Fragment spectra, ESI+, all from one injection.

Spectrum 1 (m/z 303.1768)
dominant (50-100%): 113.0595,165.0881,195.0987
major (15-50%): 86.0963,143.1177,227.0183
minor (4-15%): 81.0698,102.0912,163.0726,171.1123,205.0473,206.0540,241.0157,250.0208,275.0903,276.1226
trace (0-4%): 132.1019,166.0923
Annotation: Ion formula C11H23N6O4+; adduct and structure open. (p = 0.90). tR 181 s.
Fragment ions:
- m/z 81.0698 C6H9+
- m/z 86.0963 C5H12N+
- m/z 102.0912 C5H12NO+
- m/z 113.0595 C6H9O2+
- m/z 143.1177 C7H15N2O+
- m/z 163.0726 C6H7N6+
- m/z 165.0881 C6H9N6+
- m/z 171.1123 C8H15N2O2+

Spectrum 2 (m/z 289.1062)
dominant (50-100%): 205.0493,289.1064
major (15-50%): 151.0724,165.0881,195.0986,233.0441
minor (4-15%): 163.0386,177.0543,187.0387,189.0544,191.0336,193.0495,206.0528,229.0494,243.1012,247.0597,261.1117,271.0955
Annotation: Ion formula C16H17O5+; adduct and structure open. (p = 0.99). tR 183 s.
Fragment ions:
- m/z 163.0386 C9H7O3+
- m/z 177.0543 C10H9O3+
- m/z 187.0387 C11H7O3+
- m/z 189.0544 C11H9O3+
- m/z 191.0336 C10H7O4+
- m/z 193.0495 C10H9O4+
- m/z 205.0493 C11H9O4+
- m/z 229.0494 C13H9O4+
- m/z 233.0441 C12H9O5+
- m/z 243.1012 C15H15O3+
- m/z 247.0597 C13H11O5+
- m/z 261.1117 C15H17O4+
- m/z 271.0955 C16H15O4+
- m/z 289.1064 precursor

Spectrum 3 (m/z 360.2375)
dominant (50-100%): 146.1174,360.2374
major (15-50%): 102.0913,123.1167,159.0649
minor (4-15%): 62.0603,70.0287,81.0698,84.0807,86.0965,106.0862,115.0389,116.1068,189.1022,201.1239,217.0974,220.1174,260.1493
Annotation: C18H34NO6+; most likely C18H33NO6 as [M+H]+. No structure assigned. (p = 0.96). tR 164 s.
Fragment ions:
- m/z 62.0603 C2H8NO+
- m/z 70.0287 C3H4NO+
- m/z 81.0698 C6H9+
- m/z 84.0807 C5H10N+
- m/z 86.0965 C5H12N+
- m/z 102.0913 C5H12NO+
- m/z 106.0862 C4H12NO2+
- m/z 115.0389 C5H7O3+
- m/z 116.1068 C6H14NO+
- m/z 123.1167 C9H15+
- m/z 146.1174 C7H16NO2+
- m/z 159.0649 C7H11O4+
- m/z 220.1174 C9H18NO5+
- m/z 260.1493 C12H22NO5+
- m/z 360.2374 precursor
Chance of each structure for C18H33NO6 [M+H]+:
- COC(=O)CCC(=O)OC1CC(C)(C)N(OCC(C)(C)O)C(C)(C)C1 4%
- CC(C)(O)CON1C(C)(C)CC(OC(=O)CCCC(=O)O)CC1(C)C 3%
- CC1(C)CC(O)CC(C)(C)N1CCOCCOC(=O)CCCC(=O)O (in silico) 3%
- something else 90%

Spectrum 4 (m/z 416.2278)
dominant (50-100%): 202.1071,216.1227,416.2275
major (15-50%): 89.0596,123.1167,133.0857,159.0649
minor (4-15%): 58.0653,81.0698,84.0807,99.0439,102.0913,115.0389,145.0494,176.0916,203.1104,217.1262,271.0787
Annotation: C20H34NO8+; most likely C20H33NO8 as [M+H]+. No structure assigned. (p = 0.95). tR 172 s.
Fragment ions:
- m/z 58.0653 C3H8N+
- m/z 81.0698 C6H9+
- m/z 84.0807 C5H10N+
- m/z 89.0596 C4H9O2+
- m/z 99.0439 C5H7O2+
- m/z 102.0913 C5H12NO+
- m/z 115.0389 C5H7O3+
- m/z 123.1167 C9H15+
- m/z 133.0857 C6H13O3+
- m/z 145.0494 C6H9O4+
- m/z 159.0649 C7H11O4+
- m/z 176.0916 C7H14NO4+
- m/z 202.1071 C9H16NO4+
- m/z 216.1227 C10H18NO4+
- m/z 416.2275 precursor

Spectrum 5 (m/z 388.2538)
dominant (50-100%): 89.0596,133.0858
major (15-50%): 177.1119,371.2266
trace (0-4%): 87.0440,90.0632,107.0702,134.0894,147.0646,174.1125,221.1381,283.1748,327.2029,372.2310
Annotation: [M+NH4]+ of C16H34O9: Octaethylene glycol, OCCOCCOCCOCCOCCOCCOCCOCCO. Likely class: Organooxygen compounds. (p = 0.90). tR 162 s.
Fragment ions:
- m/z 89.0596 C4H9O2+
- m/z 133.0858 C6H13O3+
- m/z 177.1119 C8H17O4+
- m/z 371.2266 C16H35O9+
Chance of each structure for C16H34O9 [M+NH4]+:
- Octaethylene glycol, OCCOCCOCCOCCOCCOCCOCCOCCO 90%
- something else 10%

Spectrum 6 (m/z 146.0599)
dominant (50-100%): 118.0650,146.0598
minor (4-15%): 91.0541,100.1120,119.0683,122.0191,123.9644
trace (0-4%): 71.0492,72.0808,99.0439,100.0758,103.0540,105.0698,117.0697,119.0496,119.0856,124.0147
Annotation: Ion formula C9H8NO+; adduct and structure open. (p = 1.00). tR 177 s.
Fragment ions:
- m/z 91.0541 C7H7+
- m/z 118.0650 C8H8N+
- m/z 146.0598 precursor

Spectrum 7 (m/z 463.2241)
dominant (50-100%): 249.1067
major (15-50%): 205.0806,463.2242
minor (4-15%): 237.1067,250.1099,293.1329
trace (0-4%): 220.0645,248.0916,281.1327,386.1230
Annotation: No annotation. tR 170 s.

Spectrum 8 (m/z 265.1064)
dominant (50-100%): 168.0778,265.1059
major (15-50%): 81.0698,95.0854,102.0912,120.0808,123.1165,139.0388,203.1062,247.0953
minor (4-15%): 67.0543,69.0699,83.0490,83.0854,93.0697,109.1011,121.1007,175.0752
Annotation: Formula only (level 4): ion C14H17O5+; adduct uncertain. tR 144 s.
Fragment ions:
- m/z 67.0543 C5H7+
- m/z 69.0699 C5H9+
- m/z 81.0698 C6H9+
- m/z 83.0490 C5H7O+
- m/z 83.0854 C6H11+
- m/z 93.0697 C7H9+
- m/z 95.0854 C7H11+
- m/z 109.1011 C8H13+
- m/z 139.0388 C7H7O3+
- m/z 168.0778 C9H12O3+•
- m/z 175.0752 C11H11O2+
- m/z 203.1062 C13H15O2+
- m/z 247.0953 C14H15O4+
- m/z 265.1059 precursor

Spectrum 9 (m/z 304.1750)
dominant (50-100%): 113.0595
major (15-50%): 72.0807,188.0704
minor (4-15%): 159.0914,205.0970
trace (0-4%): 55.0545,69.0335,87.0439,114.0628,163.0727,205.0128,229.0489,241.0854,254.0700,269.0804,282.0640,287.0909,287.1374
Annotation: Ion formula C14H26NO6+; adduct and structure open. (p = 0.91). tR 153 s.
Fragment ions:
- m/z 113.0595 C6H9O2+
- m/z 188.0704 C11H10NO2+

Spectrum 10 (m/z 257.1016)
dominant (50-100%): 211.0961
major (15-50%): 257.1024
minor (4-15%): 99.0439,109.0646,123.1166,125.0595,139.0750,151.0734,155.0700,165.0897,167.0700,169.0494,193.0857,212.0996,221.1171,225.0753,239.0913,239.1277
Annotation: C12H17O6+; most likely C12H16O6 as [M+H]+. No structure assigned. (p = 0.94). tR 181 s.
Fragment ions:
- m/z 99.0439 C5H7O2+
- m/z 109.0646 C7H9O+
- m/z 123.1166 C9H15+
- m/z 125.0595 C7H9O2+
- m/z 139.0750 C8H11O2+
- m/z 155.0700 C8H11O3+
- m/z 167.0700 C9H11O3+
- m/z 169.0494 C8H9O4+
- m/z 193.0857 C11H13O3+
- m/z 211.0961 C11H15O4+
- m/z 225.0753 C11H13O5+
- m/z 239.0913 C12H15O5+
- m/z 257.1024 precursor

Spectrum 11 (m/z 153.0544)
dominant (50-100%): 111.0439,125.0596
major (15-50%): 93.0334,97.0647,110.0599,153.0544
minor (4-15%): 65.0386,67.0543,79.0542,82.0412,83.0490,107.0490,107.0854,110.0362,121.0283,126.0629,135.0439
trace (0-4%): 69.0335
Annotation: Ion formula C8H9O3+; adduct and structure open. (p = 1.00). tR 144 s.
Fragment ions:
- m/z 65.0386 C5H5+
- m/z 67.0543 C5H7+
- m/z 79.0542 C6H7+
- m/z 83.0490 C5H7O+
- m/z 93.0334 C6H5O+
- m/z 97.0647 C6H9O+
- m/z 107.0490 C7H7O+
- m/z 111.0439 C6H7O2+
- m/z 121.0283 C7H5O2+
- m/z 125.0596 C7H9O2+
- m/z 135.0439 C8H7O2+
- m/z 153.0544 precursor

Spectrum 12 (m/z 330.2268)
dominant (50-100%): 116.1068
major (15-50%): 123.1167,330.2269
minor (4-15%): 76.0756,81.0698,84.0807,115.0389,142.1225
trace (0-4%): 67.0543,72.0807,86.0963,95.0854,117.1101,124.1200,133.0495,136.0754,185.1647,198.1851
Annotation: C17H32NO5+; most likely C17H31NO5 as [M+H]+. No structure assigned. Likely class: Fatty Acyls. (p = 0.97). tR 153 s.
Fragment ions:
- m/z 76.0756 C3H10NO+
- m/z 81.0698 C6H9+
- m/z 84.0807 C5H10N+
- m/z 115.0389 C5H7O3+
- m/z 116.1068 C6H14NO+
- m/z 123.1167 C9H15+
- m/z 142.1225 C8H16NO+
- m/z 330.2269 precursor
Chance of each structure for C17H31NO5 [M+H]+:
- COCCN1C(C)(C)CC(OC(=O)CCCC(=O)O)CC1(C)C (in silico) 9%
- COCCN1C(C)(C)CC(OC(=O)CCC(=O)OC)CC1(C)C (in silico) 6%
- something else 85%

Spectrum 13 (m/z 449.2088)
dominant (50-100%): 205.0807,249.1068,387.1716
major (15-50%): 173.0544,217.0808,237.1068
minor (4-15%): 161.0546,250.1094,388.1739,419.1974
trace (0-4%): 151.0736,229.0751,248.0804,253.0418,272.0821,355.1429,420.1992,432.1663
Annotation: Unknown. tR 149 s.

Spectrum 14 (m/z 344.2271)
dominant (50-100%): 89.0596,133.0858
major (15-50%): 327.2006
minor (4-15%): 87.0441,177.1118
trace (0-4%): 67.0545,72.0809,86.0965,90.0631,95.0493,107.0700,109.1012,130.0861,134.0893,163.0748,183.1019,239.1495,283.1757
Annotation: [M+NH4]+ of C14H30O8: heptaethylene glycol, OCCOCCOCCOCCOCCOCCOCCO. Likely class: Organooxygen compounds. (p = 0.96). tR 146 s.
Fragment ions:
- m/z 87.0441 C4H7O2+
- m/z 89.0596 C4H9O2+
- m/z 133.0858 C6H13O3+
- m/z 177.1118 C8H17O4+
- m/z 327.2006 C14H31O8+
Chance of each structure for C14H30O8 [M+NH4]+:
- heptaethylene glycol, OCCOCCOCCOCCOCCOCCOCCO 96%
- something else 4%

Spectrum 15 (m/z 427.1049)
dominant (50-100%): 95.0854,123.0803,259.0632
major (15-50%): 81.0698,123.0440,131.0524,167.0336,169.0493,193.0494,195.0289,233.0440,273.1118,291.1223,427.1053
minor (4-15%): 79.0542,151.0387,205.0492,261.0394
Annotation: C19H23O9S+; most likely C19H22O9S as [M+H]+. No structure assigned. Likely class: Macrolides and analogues. (p = 0.99). tR 175 s.
Fragment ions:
- m/z 79.0542 C6H7+
- m/z 81.0698 C6H9+
- m/z 95.0854 C7H11+
- m/z 123.0440 C7H7O2+
- m/z 123.0803 C8H11O+
- m/z 131.0524 C6H11OS+
- m/z 151.0387 C8H7O3+
- m/z 167.0336 C8H7O4+
- m/z 169.0493 C8H9O4+
- m/z 193.0494 C10H9O4+
- m/z 195.0289 C9H7O5+
- m/z 205.0492 C11H9O4+
- m/z 233.0440 C12H9O5+
- m/z 259.0632 C11H15O5S+
- m/z 261.0394 C13H9O6+
- m/z 273.1118 C16H17O4+
- m/z 291.1223 C16H19O5+
- m/z 427.1053 precursor
Chance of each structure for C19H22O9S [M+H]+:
- CC1CCCC(S(=O)CC(=O)C(=O)O)CC(=O)c2c(O)cc(O)cc2CC(=O)O1 (in silico) 7%
- Cyclosulfoxicurvularin, CC1CCCC2C(C(=O)c3c(O)cc(O)cc3CC(=O)O1)C(O)(C(=O)O)C[S+]2[O-] 5%
- something else 88%

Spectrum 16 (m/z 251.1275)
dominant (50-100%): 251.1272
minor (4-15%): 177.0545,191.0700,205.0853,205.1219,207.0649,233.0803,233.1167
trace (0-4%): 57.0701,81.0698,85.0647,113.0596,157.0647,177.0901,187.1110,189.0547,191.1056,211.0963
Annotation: C14H19O4+; most likely C14H18O4 as [M+H]+. No structure assigned. (p = 0.72). tR 178 s.
Fragment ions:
- m/z 57.0701 C4H9+
- m/z 81.0698 C6H9+
- m/z 85.0647 C5H9O+
- m/z 113.0596 C6H9O2+
- m/z 157.0647 C11H9O+
- m/z 177.0545 C10H9O3+
- m/z 177.0901 C11H13O2+
- m/z 187.1110 C13H15O+
- m/z 189.0547 C11H9O3+
- m/z 191.0700 C11H11O3+
- m/z 191.1056 C12H15O2+
- m/z 205.0853 C12H13O3+
- m/z 205.1219 C13H17O2+
- m/z 207.0649 C11H11O4+
- m/z 211.0963 C11H15O4+
- m/z 233.1167 C14H17O3+
- m/z 251.1272 precursor

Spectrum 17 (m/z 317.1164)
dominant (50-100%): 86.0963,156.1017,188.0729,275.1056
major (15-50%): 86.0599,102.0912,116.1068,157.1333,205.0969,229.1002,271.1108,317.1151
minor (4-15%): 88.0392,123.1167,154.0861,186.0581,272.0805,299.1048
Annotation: C13H21N2O5S+; most likely C13H20N2O5S as [M+H]+. No structure assigned. Likely class: Carboxylic acids and derivatives. (p = 0.93). tR 170 s.
Fragment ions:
- m/z 86.0599 C4H8NO+
- m/z 86.0963 C5H12N+
- m/z 88.0392 C3H6NO2+
- m/z 102.0912 C5H12NO+
- m/z 116.1068 C6H14NO+
- m/z 123.1167 C9H15+
- m/z 154.0861 C8H12NO2+
- m/z 156.1017 C8H14NO2+
- m/z 157.1333 C8H17N2O+
- m/z 186.0581 C8H12NO2S+
- m/z 188.0729 C8H14NO2S+
- m/z 205.0969 C11H13N2O2+
- m/z 229.1002 C10H17N2O2S+
- m/z 271.1108 C12H19N2O3S+
- m/z 275.1056 C11H19N2O4S+
- m/z 299.1048 C13H19N2O4S+
- m/z 317.1151 precursor

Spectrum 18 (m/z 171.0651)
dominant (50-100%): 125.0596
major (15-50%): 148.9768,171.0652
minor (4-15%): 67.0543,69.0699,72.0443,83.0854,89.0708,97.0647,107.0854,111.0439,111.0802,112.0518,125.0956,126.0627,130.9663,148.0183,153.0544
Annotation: C8H11O4+; most likely C8H10O4 as [M+H]+. No structure assigned. (p = 0.99). tR 144 s.
Fragment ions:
- m/z 67.0543 C5H7+
- m/z 69.0699 C5H9+
- m/z 83.0854 C6H11+
- m/z 97.0647 C6H9O+
- m/z 111.0439 C6H7O2+
- m/z 125.0596 C7H9O2+
- m/z 153.0544 C8H9O3+
- m/z 171.0652 precursor
Chance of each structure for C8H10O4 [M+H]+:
- Penicillic acid, C=C(C)C(=O)C(=CC(=O)O)OC 15%
- 5-hydroxy-4-methoxy-5-prop-1-en-2-ylfuran-2-one, C=C(C)C1(O)OC(=O)C=C1OC 6%
- something else 79%

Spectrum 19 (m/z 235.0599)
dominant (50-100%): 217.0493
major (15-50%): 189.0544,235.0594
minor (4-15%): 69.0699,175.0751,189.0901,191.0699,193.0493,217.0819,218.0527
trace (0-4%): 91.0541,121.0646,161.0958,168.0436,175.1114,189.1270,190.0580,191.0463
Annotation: C12H11O5+; most likely C12H10O5 as [M+H]+. No structure assigned. (p = 0.92). tR 174 s.
Fragment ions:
- m/z 189.0544 C11H9O3+
- m/z 191.0699 C11H11O3+
- m/z 193.0493 C10H9O4+
- m/z 217.0493 C12H9O4+
- m/z 235.0594 precursor
Chance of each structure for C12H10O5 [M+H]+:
- Cc1cc(=O)c2c(CC(=O)O)cc(O)cc2o1 12%
- Anhydrobrazilic Acid, COc1ccc2c(=O)c(CC(=O)O)coc2c1 8%
- 6-acetyl-5,7-dihydroxy-2-methylchromen-4-one, CC(=O)c1c(O)cc2oc(C)cc(=O)c2c1O 4%
- something else 76%

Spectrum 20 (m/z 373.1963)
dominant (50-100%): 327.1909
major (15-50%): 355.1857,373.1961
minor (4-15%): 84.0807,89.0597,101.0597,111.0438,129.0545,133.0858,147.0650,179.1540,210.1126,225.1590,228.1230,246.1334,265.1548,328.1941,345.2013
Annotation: C17H29N2O7+; most likely C17H28N2O7 as [M+H]+. No structure assigned. (p = 0.94). tR 147 s.
Fragment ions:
- m/z 84.0807 C5H10N+
- m/z 89.0597 C4H9O2+
- m/z 101.0597 C5H9O2+
- m/z 111.0438 C6H7O2+
- m/z 129.0545 C6H9O3+
- m/z 133.0858 C6H13O3+
- m/z 147.0650 C6H11O4+
- m/z 179.1540 C11H19N2+
- m/z 210.1126 C11H16NO3+
- m/z 225.1590 C12H21N2O2+
- m/z 228.1230 C11H18NO4+
- m/z 246.1334 C11H20NO5+
- m/z 265.1548 C14H21N2O3+
- m/z 327.1909 C16H27N2O5+
- m/z 345.2013 C16H29N2O6+
- m/z 355.1857 C17H27N2O6+
- m/z 373.1961 precursor

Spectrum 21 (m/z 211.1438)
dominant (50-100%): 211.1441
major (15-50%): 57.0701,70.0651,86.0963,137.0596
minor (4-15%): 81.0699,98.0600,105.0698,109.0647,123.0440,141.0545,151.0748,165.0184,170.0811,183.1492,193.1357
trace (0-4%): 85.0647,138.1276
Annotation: Ion formula C11H19N2O2+; adduct and structure open. Likely class: Carboxylic acids and derivatives. (p = 1.00). tR 150 s.
Fragment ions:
- m/z 57.0701 C4H9+
- m/z 70.0651 C4H8N+
- m/z 81.0699 C6H9+
- m/z 85.0647 C5H9O+
- m/z 86.0963 C5H12N+
- m/z 98.0600 C5H8NO+
- m/z 105.0698 C8H9+
- m/z 109.0647 C7H9O+
- m/z 123.0440 C7H7O2+
- m/z 137.0596 C8H9O2+
- m/z 138.1276 C9H16N+
- m/z 151.0748 C9H11O2+
- m/z 183.1492 C10H19N2O+
- m/z 211.1441 precursor

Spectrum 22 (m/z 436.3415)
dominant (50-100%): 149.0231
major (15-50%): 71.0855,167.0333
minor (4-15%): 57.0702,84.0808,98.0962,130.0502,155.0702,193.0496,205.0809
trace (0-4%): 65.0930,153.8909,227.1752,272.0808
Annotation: C26H46NO4+; most likely C26H42O4 as [M+NH4]+. No structure assigned. (p = 0.96). tR 143 s.
Fragment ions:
- m/z 57.0702 C4H9+
- m/z 71.0855 C5H11+
- m/z 149.0231 C8H5O3+
- m/z 155.0702 C8H11O3+
- m/z 167.0333 C8H7O4+
- m/z 193.0496 C10H9O4+

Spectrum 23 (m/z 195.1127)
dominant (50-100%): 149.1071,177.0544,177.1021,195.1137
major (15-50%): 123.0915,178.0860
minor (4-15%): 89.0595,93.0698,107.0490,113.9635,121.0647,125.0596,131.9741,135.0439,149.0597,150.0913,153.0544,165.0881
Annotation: Ion formula C10H15N2O2+; adduct and structure open. (p = 0.99). tR 148 s.
Fragment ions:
- m/z 93.0698 C7H9+
- m/z 107.0490 C7H7O+
- m/z 121.0647 C8H9O+
- m/z 123.0915 C7H11N2+
- m/z 125.0596 C7H9O2+
- m/z 135.0439 C8H7O2+
- m/z 149.0597 C9H9O2+
- m/z 149.1071 C9H13N2+
- m/z 150.0913 C9H12NO+
- m/z 177.1021 C10H13N2O+
- m/z 178.0860 C10H12NO2+
- m/z 195.1137 precursor
Chance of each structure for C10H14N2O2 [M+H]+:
- 3-ethyl-4-(1H-imidazol-5-ylmethyl)oxolan-2-one, CCC1C(=O)OCC1Cc1cnc[nH]1 11%
- Laccarin, CC(O)=C1C(O)=NC2C1=NCCC2C 7%
- 3-(4,5,6,7-tetrahydro-1H-benzimidazol-2-yl)propanoic acid, O=C(O)CCc1nc2c([nH]1)CCCC2 4%
- something else 78%

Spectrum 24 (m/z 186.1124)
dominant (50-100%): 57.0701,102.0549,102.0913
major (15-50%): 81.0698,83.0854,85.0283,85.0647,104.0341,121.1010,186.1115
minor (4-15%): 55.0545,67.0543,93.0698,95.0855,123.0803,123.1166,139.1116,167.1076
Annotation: Ion formula C9H16NO3+; adduct and structure open. (p = 0.93). tR 168 s.
Fragment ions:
- m/z 55.0545 C4H7+
- m/z 57.0701 C4H9+
- m/z 67.0543 C5H7+
- m/z 81.0698 C6H9+
- m/z 83.0854 C6H11+
- m/z 85.0283 C4H5O2+
- m/z 85.0647 C5H9O+
- m/z 93.0698 C7H9+
- m/z 95.0855 C7H11+
- m/z 102.0549 C4H8NO2+
- m/z 102.0913 C5H12NO+
- m/z 104.0341 C3H6NO3+
- m/z 123.0803 C8H11O+
- m/z 186.1115 precursor

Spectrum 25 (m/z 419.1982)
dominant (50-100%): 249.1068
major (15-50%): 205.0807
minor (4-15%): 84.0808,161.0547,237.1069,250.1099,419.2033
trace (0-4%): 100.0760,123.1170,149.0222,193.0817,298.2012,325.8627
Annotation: Not annotated. tR 145 s.

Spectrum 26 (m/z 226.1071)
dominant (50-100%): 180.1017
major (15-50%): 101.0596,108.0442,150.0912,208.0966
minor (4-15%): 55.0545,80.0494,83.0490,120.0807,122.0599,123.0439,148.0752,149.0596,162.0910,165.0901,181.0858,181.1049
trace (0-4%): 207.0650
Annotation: C11H16NO4+; most likely C11H15NO4 as [M+H]+. No structure assigned. (p = 0.98). tR 158 s.
Fragment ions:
- m/z 55.0545 C4H7+
- m/z 80.0494 C5H6N+
- m/z 83.0490 C5H7O+
- m/z 101.0596 C5H9O2+
- m/z 108.0442 C6H6NO+
- m/z 120.0807 C8H10N+
- m/z 122.0599 C7H8NO+
- m/z 123.0439 C7H7O2+
- m/z 148.0752 C9H10NO+
- m/z 149.0596 C9H9O2+
- m/z 150.0912 C9H12NO+
- m/z 162.0910 C10H12NO+
- m/z 165.0901 C10H13O2+
- m/z 180.1017 C10H14NO2+
- m/z 181.0858 C10H13O3+
- m/z 208.0966 C11H14NO3+
Chance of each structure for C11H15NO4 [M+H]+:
- 5-[2-formyl-5-(hydroxymethyl)pyrrol-1-yl]pentanoic acid, O=Cc1ccc(CO)n1CCCCC(=O)O (in silico) 11%
- something else 89%

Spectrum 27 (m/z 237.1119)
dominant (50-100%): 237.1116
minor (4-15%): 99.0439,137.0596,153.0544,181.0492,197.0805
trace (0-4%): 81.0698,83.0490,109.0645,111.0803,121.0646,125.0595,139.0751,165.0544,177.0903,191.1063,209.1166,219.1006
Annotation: Ion formula C13H17O4+; adduct and structure open. (p = 0.99). tR 171 s.
Fragment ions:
- m/z 81.0698 C6H9+
- m/z 83.0490 C5H7O+
- m/z 99.0439 C5H7O2+
- m/z 109.0645 C7H9O+
- m/z 111.0803 C7H11O+
- m/z 121.0646 C8H9O+
- m/z 125.0595 C7H9O2+
- m/z 137.0596 C8H9O2+
- m/z 139.0751 C8H11O2+
- m/z 153.0544 C8H9O3+
- m/z 165.0544 C9H9O3+
- m/z 177.0903 C11H13O2+
- m/z 181.0492 C9H9O4+
- m/z 191.1063 C12H15O2+
- m/z 197.0805 C10H13O4+
- m/z 209.1166 C12H17O3+
- m/z 219.1006 C13H15O3+
- m/z 237.1116 precursor

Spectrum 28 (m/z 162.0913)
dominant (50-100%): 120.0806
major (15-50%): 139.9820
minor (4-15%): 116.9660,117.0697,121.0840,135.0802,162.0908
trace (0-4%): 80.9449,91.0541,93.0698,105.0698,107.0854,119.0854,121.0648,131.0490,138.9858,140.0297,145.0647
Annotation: Ion formula C10H12NO+; adduct and structure open. (p = 1.00). tR 167 s.
Fragment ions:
- m/z 117.0697 C9H9+
- m/z 120.0806 C8H10N+
- m/z 135.0802 C9H11O+
- m/z 162.0908 precursor

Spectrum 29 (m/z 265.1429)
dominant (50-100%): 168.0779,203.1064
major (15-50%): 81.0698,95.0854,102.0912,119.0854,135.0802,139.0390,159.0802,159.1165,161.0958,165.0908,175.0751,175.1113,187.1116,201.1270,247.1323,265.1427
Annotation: The ion is best explained as C15H21O4+. tR 155 s.
Fragment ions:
- m/z 81.0698 C6H9+
- m/z 95.0854 C7H11+
- m/z 119.0854 C9H11+
- m/z 135.0802 C9H11O+
- m/z 139.0390 C7H7O3+
- m/z 159.0802 C11H11O+
- m/z 159.1165 C12H15+
- m/z 161.0958 C11H13O+
- m/z 165.0908 C10H13O2+
- m/z 168.0779 C9H12O3+•
- m/z 175.0751 C11H11O2+
- m/z 175.1113 C12H15O+
- m/z 187.1116 C13H15O+
- m/z 201.1270 C14H17O+
- m/z 203.1064 C13H15O2+
- m/z 247.1323 C15H19O3+
- m/z 265.1427 precursor

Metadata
Source: Alternaria
Mass spectrometer: Q Exactive
Study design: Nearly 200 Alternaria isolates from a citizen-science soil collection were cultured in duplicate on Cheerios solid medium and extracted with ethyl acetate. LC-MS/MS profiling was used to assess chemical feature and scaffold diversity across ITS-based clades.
Extract: ethyl acetate
Method: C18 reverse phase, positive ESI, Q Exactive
Material: fungal culture extract
Time: 3 weeks
Title: Chemical and Genetic Fungal Diversity
MassIVE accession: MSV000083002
